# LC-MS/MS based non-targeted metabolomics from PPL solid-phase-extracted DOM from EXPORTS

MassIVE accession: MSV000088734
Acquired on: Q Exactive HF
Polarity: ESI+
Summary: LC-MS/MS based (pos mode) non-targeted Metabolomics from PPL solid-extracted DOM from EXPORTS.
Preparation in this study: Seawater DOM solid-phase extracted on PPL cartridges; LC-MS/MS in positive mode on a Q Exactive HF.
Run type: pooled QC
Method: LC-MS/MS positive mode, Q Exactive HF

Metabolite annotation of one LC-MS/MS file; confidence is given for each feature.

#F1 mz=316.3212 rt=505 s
316.321/100 (C19H42NO2+ (precursor))
106.087/41
88.076/27
57.071/11 (C4H9+)
71.086/9 (C5H11+)
70.066/9
85.102/6 (C6H13+)
258.157/3
214.166/2
303.320/2
260.173/2
298.310/2
255.233/2
74.097/2
270.192/2
160.120/2
270.792/1
212.152/1
149.922/1
303.355/1
167.081/1
151.136/1
60.056/1
Annotation: The ion is C19H42NO2+.

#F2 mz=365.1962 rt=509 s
153.091/100 (C9H13O2+)
139.112/66 (C9H15O+)
181.087/58 (C10H13O3+ (loss of C10H16O3))
135.080/36 (C9H11O+)
329.175/20 (C20H25O4+ (loss of 2 H2O))
347.184/17
107.086/14 (C8H11+)
319.192/9 (C19H27O4+ (loss of CH2O2))
125.096/8 (C8H13O+)
109.101/8 (C8H13+)
163.076/7 (C10H11O2+)
93.070/7 (C7H9+)
255.174/6
128.029/6
87.862/5
58.071/5
217.949/5
Annotation: Likely formula C20H28O6 ([M+H]+, ion C20H29O6+).

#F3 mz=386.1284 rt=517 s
386.128/100 (C18H20N5O3S+ (precursor))
229.109/96 (C12H13N4O+ (loss of C6H7NO2S))
231.124/44 (C12H15N4O+ (loss of C6H5NO2S))
230.116/38 (C12H14N4O+•)
156.012/15 (C6H6NO2S+)
106.066/10 (C7H8N+)
108.045/10 (C6H6NO+)
320.151/8
215.093/8 (C11H11N4O+ (loss of C7H9NO2S))
293.070/7 (C12H13N4O3S+ (loss of C6H7N))
311.081/6
157.048/5
202.097/5 (C11H12N3O+ (loss of C7H8N2O2S))
245.104/4
305.127/4
92.050/4 (C6H6N+)
125.059/3
214.084/2
Annotation: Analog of Sulfapyrazole (Cc1cc(NS(=O)(=O)c2ccc(N)cc2)n(-c2ccccc2)n1); mass difference +57.0215, +C2H3NO. (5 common, 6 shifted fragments) Formula C18H19N5O3S, [M+H]+. The link is tentative.

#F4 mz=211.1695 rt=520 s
211.169/100 (C13H23O2+ (precursor))
155.107/41 (C9H15O2+ (loss of C4H8))
85.029/11 (C4H5O2+ (loss of C9H18))
57.071/10 (C4H9+ (loss of C9H14O2))
123.081/7 (C8H11O+ (loss of C5H12O))
153.091/6 (C9H13O2+ (loss of C4H10))
139.075/5 (C8H11O2+ (loss of C5H12))
95.086/4 (C7H11+ (loss of C6H12O2))
69.070/3 (C5H9+ (loss of C8H14O2))
135.117/2 (C10H15+ (loss of C3H8O2))
193.158/2 (C13H21O+ (loss of H2O))
109.101/2 (C8H13+ (loss of C5H10O2))
151.111/2
99.044/2
111.045/1
107.086/1
81.070/1
99.080/1
83.086/1
111.081/1
71.050/1
Annotation: The ion is C13H23O2+.

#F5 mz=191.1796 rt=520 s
135.117/100 (C10H15+ (loss of C4H8))
167.977/62
139.982/56
121.102/44 (C9H13+ (loss of C5H10))
191.179/42 (C14H23+ (precursor))
116.966/32
107.086/30 (C8H11+ (loss of C6H12))
109.101/25 (C8H13+ (loss of C6H10))
173.096/24
83.086/22 (C6H11+ (loss of C8H12))
95.086/20 (C7H11+ (loss of C7H12))
93.071/18 (C7H9+ (loss of C7H14))
149.132/16 (C11H17+ (loss of C3H6))
154.969/14
145.101/14
109.065/13
69.071/12 (C5H9+ (loss of C9H14))
81.070/11 (C6H9+ (loss of C8H14))
67.055/10 (C5H7+ (loss of C9H16))
79.055/9 (C6H7+ (loss of C8H16))
168.941/7
80.946/7
113.964/7
55.055/7 (C4H7+ (loss of C10H16))
168.055/7
144.962/6
57.071/6 (C4H9+ (loss of C10H14))
109.904/6
98.956/5
131.086/4
133.102/4 (C10H13+ (loss of C4H10))
107.907/4
123.080/4
170.038/4
97.102/4
50.905/3
Annotation: The ion is C14H23+.

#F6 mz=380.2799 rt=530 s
74.097/100 (C4H12N+)
219.138/18 (C14H19O2+ (loss of C8H19NO2))
57.071/7 (C4H9+)
62.978/3
137.844/3
Annotation: The ion is C22H38NO4+.

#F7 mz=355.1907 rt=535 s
309.185/100 (C21H25O2+ (loss of CH2O2))
291.174/38
253.122/21 (C17H17O2+ (loss of C5H10O2))
169.101/11 (C13H13+ (loss of C9H14O4))
337.177/11
91.058/8
295.168/7
281.153/7
187.112/7 (C13H15O+ (loss of C9H12O3))
235.111/6
95.086/6 (C7H11+)
263.179/6
241.123/6 (C16H17O2+ (loss of C6H10O2))
291.209/5
267.139/5 (C18H19O2+ (loss of C4H8O2))
285.010/5
215.106/5
218.870/4
265.196/4
229.121/4
109.065/4
73.047/4
231.100/4
80.949/4
342.340/3
194.945/3
227.149/3
154.075/3
192.826/3
Annotation: The ion is C22H27O4+.

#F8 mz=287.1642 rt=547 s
159.081/100 (C11H11O+ (loss of C7H12O2))
287.164/41 (C18H23O3+ (precursor))
269.101/18
185.096/15 (C13H13O+ (loss of C5H10O2))
171.081/13 (C12H11O+ (loss of C6H12O2))
219.096/10
269.154/9 (C18H21O2+ (loss of H2O))
241.159/9 (C17H21O+ (loss of CH2O2))
225.885/7
145.102/6 (C11H13+ (loss of C7H10O3))
95.086/6 (C7H11+ (loss of C11H12O3))
185.132/6
219.071/6
119.086/6 (C9H11+ (loss of C9H12O3))
143.086/5 (C11H11+ (loss of C7H12O3))
199.148/4 (C15H19+ (loss of C3H4O3))
109.102/4 (C8H13+ (loss of C10H10O3))
105.071/4 (C8H9+ (loss of C10H14O3))
235.895/4
269.187/4
241.195/4
223.149/4
69.071/4
Annotation: Likely formula C18H22O3 ([M+H]+, ion C18H23O3+). Likely class: Prenol lipids.
Ranked candidates for C18H22O3 [M+H]+: Cc1ccc2c(c1)C(=O)CC1C(C)(C(=O)O)CCCC21C, p=0.31; Cc1ccc2c(c1)C1(C)CCCC(C)(C(=O)O)C1CC2=O (in silico), p=0.04; C=C1CC2C(C)(C(=O)O)CCCC2(C)c2cc(O)ccc21, p=0.04; not listed, p=0.61

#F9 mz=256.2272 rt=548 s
95.086/100 (C7H11+ (loss of C8H19NO2))
69.071/72 (C5H9+ (loss of C10H21NO2))
81.071/67 (C6H9+ (loss of C9H21NO2))
60.081/52
97.102/47 (C7H13+ (loss of C8H17NO2))
67.055/43 (C5H7+ (loss of C10H23NO2))
109.102/43 (C8H13+ (loss of C7H17NO2))
83.086/34 (C6H11+ (loss of C9H19NO2))
57.071/28 (C4H9+ (loss of C11H21NO2))
121.101/24 (C9H13+ (loss of C6H17NO2))
123.117/21 (C9H15+ (loss of C6H15NO2))
71.086/19 (C5H11+ (loss of C10H19NO2))
55.055/18 (C4H7+)
111.117/18 (C8H15+ (loss of C7H15NO2))
203.179/17 (C15H23+ (loss of 2 H2O + NH3))
147.117/15
135.117/11 (C10H15+ (loss of C5H15NO2))
107.086/11 (C8H11+ (loss of C7H19NO2))
133.101/10 (C10H13+ (loss of C5H17NO2))
161.132/10 (C12H17+ (loss of C3H13NO2))
74.097/10
139.111/9 (C9H15O+ (loss of C6H15NO))
93.070/9 (C7H9+ (loss of C8H21NO2))
80.949/9
151.111/9
221.189/8
224.966/7
97.065/7 (C6H9O+ (loss of C9H21NO))
125.096/7 (C8H13O+ (loss of C7H17NO))
114.128/6
182.217/6
105.070/6 (C8H9+ (loss of C7H21NO2))
181.809/6
50.919/5
Annotation: The ion is C15H30NO2+.

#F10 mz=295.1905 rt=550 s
85.029/100 (C4H5O2+)
221.117/92 (C13H17O3+ (loss of C4H10O))
57.071/73 (C4H9+)
101.024/60 (C4H5O3+ (loss of C13H22O))
175.112/53 (C12H15O+ (loss of C5H12O3))
193.123/34 (C12H17O2+ (loss of C5H10O2))
139.112/29 (C9H15O+ (loss of C8H12O3))
83.086/25 (C6H11+)
121.102/18 (C9H13+ (loss of C8H14O4))
165.055/17 (C9H9O3+ (loss of C8H18O))
239.128/17 (C13H19O4+ (loss of C4H8))
133.101/16 (C10H13+ (loss of C7H14O4))
203.107/16
161.096/15 (C11H13O+ (loss of C6H14O3))
73.029/13 (C3H5O2+)
137.060/13 (C8H9O2+ (loss of C9H18O2))
179.107/12 (C11H15O2+ (loss of C6H12O2))
81.071/10 (C6H9+)
224.218/10
119.086/9 (C9H11+ (loss of C8H16O4))
123.081/9 (C8H11O+ (loss of C9H16O3))
295.190/9 (C17H27O4+ (precursor))
147.117/8 (C11H15+ (loss of C6H12O4))
95.086/8 (C7H11+)
55.055/8 (C4H7+)
69.070/7 (C5H9+)
83.049/7 (C5H7O+)
249.187/7 (C16H25O2+ (loss of CH2O2))
95.049/6 (C6H7O+)
55.019/6 (C3H3O+)
137.097/5 (C9H13O+ (loss of C8H14O3))
93.070/5 (C7H9+)
151.113/5 (C10H15O+ (loss of C7H12O3))
85.102/5 (C6H13+)
262.200/5
164.824/5
Annotation: The ion is C17H27O4+.

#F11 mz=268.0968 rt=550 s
268.097/100 (C16H14NO3+ (precursor))
212.107/24 (C14H14NO+ (loss of C2O2))
184.112/6 (C13H14N+ (loss of C3O3))
240.102/2 (C15H14NO2+ (loss of CO))
197.084/1
67.022/1
156.081/1
Annotation: The ion is C16H14NO3+. Likely class: Coumarins and derivatives.

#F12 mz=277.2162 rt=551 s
277.216/100 (C18H29O2+ (precursor))
149.096/64 (C10H13O+ (loss of C8H16O))
167.107/40 (C10H15O2+ (loss of C8H14))
241.194/16
125.096/15 (C8H13O+ (loss of C10H16O))
95.086/14 (C7H11+ (loss of C11H18O2))
57.071/13 (C4H9+)
135.117/13 (C10H15+ (loss of C8H14O2))
259.206/12 (C18H27O+ (loss of H2O))
121.101/12 (C9H13+ (loss of C9H16O2))
107.086/11 (C8H11+ (loss of C10H18O2))
189.127/10 (C13H17O+ (loss of C5H12O))
109.101/10 (C8H13+ (loss of C10H16O2))
177.128/10 (C12H17O+ (loss of C6H12O))
175.111/10
93.070/9 (C7H9+ (loss of C11H20O2))
83.086/9 (C6H11+ (loss of C12H18O2))
119.086/9 (C9H11+ (loss of C9H18O2))
217.194/8
147.117/8 (C11H15+ (loss of C7H14O2))
201.163/8
272.171/8
217.159/8 (C15H21O+ (loss of C3H8O))
203.144/8 (C14H19O+ (loss of C4H10O))
161.096/7 (C11H13O+ (loss of C7H16O))
123.081/7 (C8H11O+ (loss of C10H18O))
159.116/7
81.071/7 (C6H9+ (loss of C12H20O2))
67.054/7 (C5H7+)
133.101/7 (C10H13+ (loss of C8H16O2))
161.132/6 (C12H17+ (loss of C6H12O2))
207.137/6
224.146/6
69.070/6 (C5H9+)
79.054/6 (C6H7+ (loss of C12H22O2))
235.168/6
Annotation: The ion is C18H29O2+.
